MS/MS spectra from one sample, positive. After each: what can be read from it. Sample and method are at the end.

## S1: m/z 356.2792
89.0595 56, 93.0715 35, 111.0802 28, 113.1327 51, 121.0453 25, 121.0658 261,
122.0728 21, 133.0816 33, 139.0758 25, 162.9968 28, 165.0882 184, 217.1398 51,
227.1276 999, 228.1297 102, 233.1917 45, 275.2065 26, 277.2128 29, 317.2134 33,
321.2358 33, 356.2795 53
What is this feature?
C20H38NO4+; most likely C20H34O4 as [M+NH4]+. No structure assigned. RT 7.5 min.
Peak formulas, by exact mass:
m/z 356.2795 C20H38NO4+ (precursor)
m/z 227.1276 C12H19O4+ loss of C8H19N
m/z 121.0658 C8H9O+
m/z 113.1327 C8H17+
Structure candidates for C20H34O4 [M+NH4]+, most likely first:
CC(C)(C)CC(C)(C)c1ccc(OCCOCCOCCO)cc1: 0.55
something else: 0.45

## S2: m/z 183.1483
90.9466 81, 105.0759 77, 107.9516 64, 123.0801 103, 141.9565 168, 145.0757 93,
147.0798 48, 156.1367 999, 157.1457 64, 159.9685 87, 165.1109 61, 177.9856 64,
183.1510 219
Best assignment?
C10H19N2O+; most likely C10H18N2O as [M+H]+. No structure assigned. RT 2.9 min.
Peak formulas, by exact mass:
m/z 156.1367 C9H18NO+ loss of HCN
m/z 123.0801 C8H11O+ loss of C2H8N2
Structure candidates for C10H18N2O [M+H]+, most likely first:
2-methyl-2-(oxolan-2-ylmethylamino)butanenitrile, CCC(C)(C#N)NCC1CCCO1: 0.04
2-(oxolan-2-ylmethylamino)pentanenitrile, CCCC(C#N)NCC1CCCO1: 0.03
CN(CC1CCCO1)C(C)(C)C#N: 0.03
something else: 0.90

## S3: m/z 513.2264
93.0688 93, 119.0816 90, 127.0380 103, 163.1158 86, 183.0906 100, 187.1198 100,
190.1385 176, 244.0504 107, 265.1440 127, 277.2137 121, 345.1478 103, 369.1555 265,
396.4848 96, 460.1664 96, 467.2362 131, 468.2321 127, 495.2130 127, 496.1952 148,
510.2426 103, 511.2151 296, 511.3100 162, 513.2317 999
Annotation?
C23H27F2N10O2+ fits the precursor and fragments; [M+H]+ of C23H26F2N10O2. Structure not assigned. RT 3.5 min.
Peak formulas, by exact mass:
m/z 513.2317 C23H27F2N10O2+ (precursor)
m/z 496.1952 C23H24F2N9O2+ loss of NH3
m/z 495.2130 C23H25F2N10O+ loss of H2O
m/z 187.1198 C7H15N4O2+
m/z 119.0816 C4H11N2O2+
m/z 93.0688 C7H9+

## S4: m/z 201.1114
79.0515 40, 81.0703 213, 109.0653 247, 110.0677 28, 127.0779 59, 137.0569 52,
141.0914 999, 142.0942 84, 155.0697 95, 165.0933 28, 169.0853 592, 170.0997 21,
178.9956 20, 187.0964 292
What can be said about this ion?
C10H17O4+; most likely C10H16O4 as [M+H]+. No structure assigned. RT 4.5 min.
Peak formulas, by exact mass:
m/z 187.0964 C9H15O4+ loss of CH2
m/z 169.0853 C9H13O3+ loss of CH4O
m/z 155.0697 C8H11O3+ loss of C2H6O
m/z 141.0914 C8H13O2+ loss of C2H4O2
m/z 109.0653 C7H9O+ loss of C3H8O3
m/z 81.0703 C6H9+ loss of C4H8O4
Structure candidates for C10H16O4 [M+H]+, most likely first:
dimethyl cyclohexanedicarboxylate, COC(=O)C1CCC(C(=O)OC)CC1: 0.21
dimethyl cyclohexane-1,1-dicarboxylate, COC(=O)C1(C(=O)OC)CCCCC1: 0.08
dimethyl (1R,2R)-cyclohexane-1,2-dicarboxylate, COC(=O)C1CCCCC1C(=O)OC: 0.04
dimethyl 3-methylcyclopentane-1,1-dicarboxylate, COC(=O)C1(C(=O)OC)CCC(C)C1: 0.04
something else: 0.63

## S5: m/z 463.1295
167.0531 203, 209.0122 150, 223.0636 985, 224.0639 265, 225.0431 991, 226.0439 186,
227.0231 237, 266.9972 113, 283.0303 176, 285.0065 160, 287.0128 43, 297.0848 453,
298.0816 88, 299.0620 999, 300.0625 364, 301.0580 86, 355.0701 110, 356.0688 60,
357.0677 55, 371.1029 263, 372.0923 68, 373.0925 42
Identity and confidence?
Ion formula C23H22F3N2O3S+; adduct and structure open. RT 9.2 min.
Peak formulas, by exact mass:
m/z 373.0925 C23H12F3N2+ loss of H10O3S
m/z 356.0688 C20H13F3NS+ loss of C3H9NO3
m/z 298.0816 C18H11F3N+ loss of C5H11NO3S

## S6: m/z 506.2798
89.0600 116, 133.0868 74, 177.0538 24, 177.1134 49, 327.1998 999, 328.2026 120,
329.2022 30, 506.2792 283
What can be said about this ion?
C20H44NO13+; most likely C20H40O13 as [M+NH4]+. No structure assigned. Class: Organooxygen compounds. RT 1.5 min.
Peak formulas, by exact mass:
m/z 506.2792 C20H44NO13+ (precursor)
m/z 327.1998 C14H31O8+ loss of C6H13NO5
m/z 133.0868 C6H13O3+
m/z 89.0600 C4H9O2+
Structure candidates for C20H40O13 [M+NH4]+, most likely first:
OCCOCCOCCOCCOCCOCCOCCOC1OC(CO)C(O)C(O)C1O (in silico): 0.20
something else: 0.80

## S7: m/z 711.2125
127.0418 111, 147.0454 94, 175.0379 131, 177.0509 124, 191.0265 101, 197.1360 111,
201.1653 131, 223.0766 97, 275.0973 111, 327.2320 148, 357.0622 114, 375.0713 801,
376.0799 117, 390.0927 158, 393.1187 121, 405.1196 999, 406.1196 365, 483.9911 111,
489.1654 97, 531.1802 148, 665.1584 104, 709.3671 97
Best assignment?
Ion formula C32H39O18+; adduct and structure open. RT 3.7 min.
Peak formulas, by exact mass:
m/z 531.1802 C27H31O11+ loss of C5H8O7
m/z 375.0713 C18H15O9+
m/z 327.2320 C22H31O2+
m/z 275.0973 C8H19O10+
m/z 223.0766 C15H11O2+
m/z 175.0379 C10H7O3+

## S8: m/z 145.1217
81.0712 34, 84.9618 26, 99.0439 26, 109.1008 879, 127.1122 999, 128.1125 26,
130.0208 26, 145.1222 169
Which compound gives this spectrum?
C8H17O2+; most likely C8H16O2 as [M+H]+. No structure assigned. RT 2.0 min.
Peak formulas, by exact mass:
m/z 145.1222 C8H17O2+ (precursor)
m/z 127.1122 C8H15O+ loss of H2O
m/z 109.1008 C8H13+ loss of 2 H2O
Structure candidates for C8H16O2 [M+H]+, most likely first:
Tetrahydro-2,5-dimethyl-2H-pyranmethanol, CC1CCC(C)(CO)OC1: 0.13
something else: 0.87

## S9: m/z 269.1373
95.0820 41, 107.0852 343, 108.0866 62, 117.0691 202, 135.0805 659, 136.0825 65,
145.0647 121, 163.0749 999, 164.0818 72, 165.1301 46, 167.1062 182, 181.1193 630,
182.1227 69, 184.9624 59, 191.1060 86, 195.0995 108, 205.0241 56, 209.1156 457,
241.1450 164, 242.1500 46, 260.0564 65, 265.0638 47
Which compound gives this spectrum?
Ion formula C14H21O5+; adduct and structure open. RT 5.7 min.
Peak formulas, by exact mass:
m/z 209.1156 C12H17O3+ loss of C2H4O2
m/z 195.0995 C11H15O3+ loss of C3H6O2
m/z 191.1060 C12H15O2+ loss of C2H6O3
m/z 167.1062 C10H15O2+ loss of C4H6O3
m/z 163.0749 C10H11O2+ loss of C4H10O3
m/z 145.0647 C10H9O+ loss of C4H12O4
m/z 135.0805 C9H11O+ loss of C5H10O4
m/z 117.0691 C9H9+ loss of C5H12O5
m/z 107.0852 C8H11+ loss of C6H10O5

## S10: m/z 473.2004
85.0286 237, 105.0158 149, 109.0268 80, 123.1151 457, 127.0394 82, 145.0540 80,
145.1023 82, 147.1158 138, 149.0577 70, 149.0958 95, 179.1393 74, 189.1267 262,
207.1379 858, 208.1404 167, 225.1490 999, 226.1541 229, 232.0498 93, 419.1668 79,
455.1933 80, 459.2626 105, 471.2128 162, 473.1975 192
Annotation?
C22H33O11+; most likely C22H32O11 as [M+H]+. No structure assigned. RT 2.2 min.
Peak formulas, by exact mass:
m/z 473.1975 C22H33O11+ (precursor)
m/z 455.1933 C22H31O10+ loss of H2O
m/z 419.1668 C22H27O8+ loss of 3 H2O
m/z 225.1490 C13H21O3+
m/z 207.1379 C13H19O2+
m/z 189.1267 C13H17O+
m/z 149.0958 C10H13O+
m/z 149.0577 C9H9O2+
m/z 147.1158 C11H15+
m/z 127.0394 C6H7O3+
m/z 123.1151 C9H15+
m/z 109.0268 C6H5O2+
m/z 85.0286 C4H5O2+

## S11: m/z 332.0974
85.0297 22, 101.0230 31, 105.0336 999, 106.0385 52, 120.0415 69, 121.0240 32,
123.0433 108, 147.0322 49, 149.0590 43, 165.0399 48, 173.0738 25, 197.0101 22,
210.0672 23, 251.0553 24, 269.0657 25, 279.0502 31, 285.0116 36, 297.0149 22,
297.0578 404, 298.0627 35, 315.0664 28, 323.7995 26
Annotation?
C13H18NO9+; most likely C13H14O9 as [M+NH4]+. No structure assigned. RT 1.1 min.
Peak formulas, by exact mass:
m/z 297.0578 C13H13O8+ loss of H2O + NH3
m/z 165.0399 C5H9O6+ loss of C8H9NO3
m/z 149.0590 C9H9O2+ loss of C4H9NO7
m/z 123.0433 C7H7O2+
m/z 105.0336 C7H5O+
Structure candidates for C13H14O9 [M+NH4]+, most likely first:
2-benzoyloxy-3,4,5-trihydroxyhexanedioic acid, O=C(OC(C(=O)O)C(O)C(O)C(O)C(=O)O)c1ccccc1: 0.30
something else: 0.70

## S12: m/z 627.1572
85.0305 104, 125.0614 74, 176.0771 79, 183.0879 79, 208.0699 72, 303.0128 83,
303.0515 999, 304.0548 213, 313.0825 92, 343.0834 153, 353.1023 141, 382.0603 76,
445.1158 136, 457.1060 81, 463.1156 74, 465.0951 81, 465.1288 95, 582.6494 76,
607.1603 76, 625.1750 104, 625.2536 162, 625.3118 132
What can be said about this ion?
Ion formula C27H31O17+; adduct and structure open. RT 2.0 min.
Peak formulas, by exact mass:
m/z 445.1158 C15H25O15+ loss of C12H6O2
m/z 353.1023 C20H17O6+
m/z 343.0834 C11H19O12+
m/z 313.0825 C21H13O3+
m/z 303.0515 C15H11O7+

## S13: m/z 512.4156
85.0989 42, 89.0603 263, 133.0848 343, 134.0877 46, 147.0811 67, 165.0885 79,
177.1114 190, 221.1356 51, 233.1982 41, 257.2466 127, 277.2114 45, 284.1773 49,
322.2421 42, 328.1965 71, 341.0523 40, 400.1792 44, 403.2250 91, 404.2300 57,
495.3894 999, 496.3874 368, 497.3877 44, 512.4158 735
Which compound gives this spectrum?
Ion formula C26H58NO8+; adduct and structure open. Class: Organooxygen compounds. RT 8.4 min.
Peak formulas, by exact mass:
m/z 512.4158 C26H58NO8+ (precursor)
m/z 496.3874 C25H54NO8+ loss of CH4
m/z 495.3894 C26H55O8+ loss of NH3
m/z 328.1965 C13H30NO8+ loss of C13H28
m/z 257.2466 C16H33O2+
m/z 221.1356 C10H21O5+
m/z 177.1114 C8H17O4+
m/z 147.0811 C10H11O+
m/z 133.0848 C6H13O3+
m/z 89.0603 C4H9O2+

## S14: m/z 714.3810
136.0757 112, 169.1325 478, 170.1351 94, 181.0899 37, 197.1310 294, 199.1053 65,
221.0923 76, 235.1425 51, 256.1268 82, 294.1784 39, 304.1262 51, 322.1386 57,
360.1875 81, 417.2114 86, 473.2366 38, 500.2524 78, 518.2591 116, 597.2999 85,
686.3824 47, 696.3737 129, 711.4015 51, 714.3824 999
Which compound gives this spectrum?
C35H52N7O9+; most likely C35H51N7O9 as [M+H]+. No structure assigned. Class: Carboxylic acids and derivatives. RT 3.6 min.
Peak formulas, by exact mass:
m/z 714.3824 C35H52N7O9+ (precursor)
m/z 696.3737 C35H50N7O8+ loss of H2O
m/z 686.3824 C34H52N7O8+ loss of CO
m/z 235.1425 C13H19N2O2+
m/z 221.0923 C11H13N2O3+
m/z 197.1310 C15H17+
m/z 169.1325 C9H17N2O+
m/z 136.0757 C8H10NO+
Structure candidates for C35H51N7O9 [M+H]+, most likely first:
CC(C)C1NC(=O)C2CCCN2C(=O)C(C(C)C)NC(=O)C2CCCN2C(=O)C(C(C)O)NC(=O)CNC(=O)C(Cc2ccc(O)cc2)NC1=O (in silico): 0.21
something else: 0.79

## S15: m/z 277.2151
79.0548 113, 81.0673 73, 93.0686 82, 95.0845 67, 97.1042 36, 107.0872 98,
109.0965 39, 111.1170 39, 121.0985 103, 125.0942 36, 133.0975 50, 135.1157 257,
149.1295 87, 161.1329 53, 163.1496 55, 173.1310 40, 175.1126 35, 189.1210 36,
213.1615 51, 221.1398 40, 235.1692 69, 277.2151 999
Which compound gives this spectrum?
Ion formula C18H29O2+; adduct and structure open. RT 6.8 min.
Peak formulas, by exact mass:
m/z 277.2151 C18H29O2+ (precursor)
m/z 235.1692 C15H23O2+ loss of C3H6
m/z 213.1615 C16H21+ loss of C2H8O2
m/z 175.1126 C12H15O+ loss of C6H14O
m/z 173.1310 C13H17+ loss of C5H12O2
m/z 161.1329 C12H17+ loss of C6H12O2
m/z 135.1157 C10H15+ loss of C8H14O2
m/z 125.0942 C8H13O+ loss of C10H16O
m/z 111.1170 C8H15+ loss of C10H14O2
m/z 95.0845 C7H11+ loss of C11H18O2
m/z 93.0686 C7H9+ loss of C11H20O2
m/z 79.0548 C6H7+ loss of C12H22O2

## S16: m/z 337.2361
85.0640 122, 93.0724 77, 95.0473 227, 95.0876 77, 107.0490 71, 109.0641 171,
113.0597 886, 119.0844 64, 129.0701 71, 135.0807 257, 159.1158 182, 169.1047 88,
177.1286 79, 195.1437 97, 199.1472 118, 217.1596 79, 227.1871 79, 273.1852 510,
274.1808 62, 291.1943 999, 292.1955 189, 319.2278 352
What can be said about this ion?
Ion formula C20H33O4+; adduct and structure open. Class: Fatty Acyls. RT 7.2 min.
Peak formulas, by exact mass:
m/z 319.2278 C20H31O3+ loss of H2O
m/z 291.1943 C18H27O3+ loss of C2H6O
m/z 273.1852 C18H25O2+ loss of C2H8O2
m/z 217.1596 C15H21O+ loss of C5H12O3
m/z 159.1158 C12H15+ loss of C8H18O4
m/z 135.0807 C9H11O+
m/z 129.0701 C10H9+
m/z 119.0844 C9H11+
m/z 113.0597 C6H9O2+
m/z 109.0641 C7H9O+
m/z 107.0490 C7H7O+
m/z 95.0473 C6H7O+
m/z 85.0640 C5H9O+

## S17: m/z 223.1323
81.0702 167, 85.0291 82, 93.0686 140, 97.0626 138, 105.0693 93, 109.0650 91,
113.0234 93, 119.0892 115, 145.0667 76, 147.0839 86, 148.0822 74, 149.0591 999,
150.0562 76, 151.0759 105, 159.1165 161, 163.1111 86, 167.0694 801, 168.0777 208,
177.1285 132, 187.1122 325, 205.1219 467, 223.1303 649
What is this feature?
Ion formula C13H19O3+; adduct and structure open. RT 1.8 min.
Peak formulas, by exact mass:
m/z 223.1303 C13H19O3+ (precursor)
m/z 205.1219 C13H17O2+ loss of H2O
m/z 187.1122 C13H15O+ loss of 2 H2O
m/z 167.0694 C9H11O3+ loss of C4H8
m/z 163.1111 C11H15O+ loss of C2H4O2
m/z 159.1165 C12H15+ loss of CH2O2 + H2O
m/z 151.0759 C9H11O2+ loss of C4H8O
m/z 149.0591 C9H9O2+ loss of C4H10O
m/z 113.0234 C5H5O3+ loss of C8H14
m/z 109.0650 C7H9O+ loss of C6H10O2
m/z 105.0693 C8H9+ loss of C5H10O3
m/z 93.0686 C7H9+ loss of C6H10O3
m/z 85.0291 C4H5O2+ loss of C9H14O
m/z 81.0702 C6H9+ loss of C7H10O3

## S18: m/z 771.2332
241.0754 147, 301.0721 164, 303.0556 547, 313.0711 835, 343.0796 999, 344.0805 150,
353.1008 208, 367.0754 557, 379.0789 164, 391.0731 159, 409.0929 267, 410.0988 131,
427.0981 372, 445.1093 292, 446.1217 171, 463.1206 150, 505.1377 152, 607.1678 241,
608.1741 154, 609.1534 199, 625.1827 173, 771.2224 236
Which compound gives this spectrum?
C34H43O20+; most likely C34H42O20 as [M+H]+. No structure assigned. Class: Flavonoids. RT 2.2 min.
Peak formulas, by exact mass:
m/z 771.2224 C34H43O20+ (precursor)
m/z 609.1534 C31H29O13+ loss of C3H14O7
m/z 505.1377 C17H29O17+
m/z 463.1206 C22H23O11+
m/z 445.1093 C22H21O10+
m/z 427.0981 C22H19O9+
m/z 379.0789 C21H15O7+
m/z 353.1008 C20H17O6+
m/z 343.0796 C18H15O7+
m/z 313.0711 C17H13O6+
m/z 303.0556 C8H15O12+
m/z 301.0721 C16H13O6+

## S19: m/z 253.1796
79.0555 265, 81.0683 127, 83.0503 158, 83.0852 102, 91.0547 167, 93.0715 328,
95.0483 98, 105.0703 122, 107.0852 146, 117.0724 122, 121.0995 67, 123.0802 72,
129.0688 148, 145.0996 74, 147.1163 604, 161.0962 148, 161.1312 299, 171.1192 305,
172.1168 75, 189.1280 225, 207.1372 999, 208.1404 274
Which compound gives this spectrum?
Ion formula C15H25O3+; adduct and structure open. RT 7.1 min.
Peak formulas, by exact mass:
m/z 207.1372 C13H19O2+ loss of C2H6O
m/z 189.1280 C13H17O+ loss of C2H8O2
m/z 161.1312 C12H17+ loss of C3H8O3
m/z 147.1163 C11H15+ loss of C4H10O3
m/z 129.0688 C10H9+ loss of C5H16O3
m/z 123.0802 C8H11O+ loss of C7H14O2
m/z 121.0995 C9H13+ loss of C6H12O3
m/z 107.0852 C8H11+ loss of C7H14O3
m/z 105.0703 C8H9+ loss of C7H16O3
m/z 95.0483 C6H7O+ loss of C9H18O2
m/z 91.0547 C7H7+ loss of C8H18O3
m/z 83.0852 C6H11+ loss of C9H14O3
m/z 83.0503 C5H7O+ loss of C10H18O2
m/z 81.0683 C6H9+ loss of C9H16O3
m/z 79.0555 C6H7+ loss of C9H18O3

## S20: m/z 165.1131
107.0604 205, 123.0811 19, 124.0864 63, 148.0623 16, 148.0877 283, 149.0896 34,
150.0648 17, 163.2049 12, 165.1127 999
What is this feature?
Ion formula C8H13N4+; adduct and structure open. RT 14.6 min.
Peak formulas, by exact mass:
m/z 165.1127 C8H13N4+ (precursor)
m/z 148.0877 C8H10N3+ loss of NH3
m/z 124.0864 C6H10N3+ loss of C2H3N
m/z 107.0604 C6H7N2+ loss of C2H6N2

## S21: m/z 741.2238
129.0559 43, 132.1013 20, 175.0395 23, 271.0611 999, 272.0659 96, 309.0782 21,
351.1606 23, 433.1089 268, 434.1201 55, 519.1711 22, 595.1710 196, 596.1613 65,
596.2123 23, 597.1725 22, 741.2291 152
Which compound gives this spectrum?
Ion formula C33H41O19+; adduct and structure open. Class: Flavonoids. RT 2.0 min.
Peak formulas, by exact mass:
m/z 741.2291 C33H41O19+ (precursor)
m/z 433.1089 C21H21O10+
m/z 271.0611 C15H11O5+
Structure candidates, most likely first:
Pelargonidin 3-robinobioside-5-glucoside, CC1OC(OCC2OC(Oc3cc4c(OC5OC(CO)C(O)C(O)C5O)cc(O)cc4[o+]c3-c3ccc(O)cc3)C(O)C(O)C2O)C(O)C(O)C1O as [M]+: 0.15
CC1OC(OC2C(Oc3cc(O)c4c(=O)cc(-c5ccc(OC6OC(CO)C(O)C(O)C6O)cc5)oc4c3)OC(CO)C(O)C2O)C(O)C(O)C1O as [M+H]+: 0.06
CC1OC(OCC2OC(Oc3cc4c(O)cc(OC5OC(CO)C(O)C(O)C5O)cc4[o+]c3-c3ccc(O)cc3)C(O)C(O)C2O)C(O)C(O)C1O as [M]+: 0.03
something else: 0.76

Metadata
Organism: Citrus sinensis
Acquired on: maXis 4G
Study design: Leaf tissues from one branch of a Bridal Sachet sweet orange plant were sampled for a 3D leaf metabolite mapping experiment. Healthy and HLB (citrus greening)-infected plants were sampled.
Material: leaf
Extract: ethanol (100%)
Study: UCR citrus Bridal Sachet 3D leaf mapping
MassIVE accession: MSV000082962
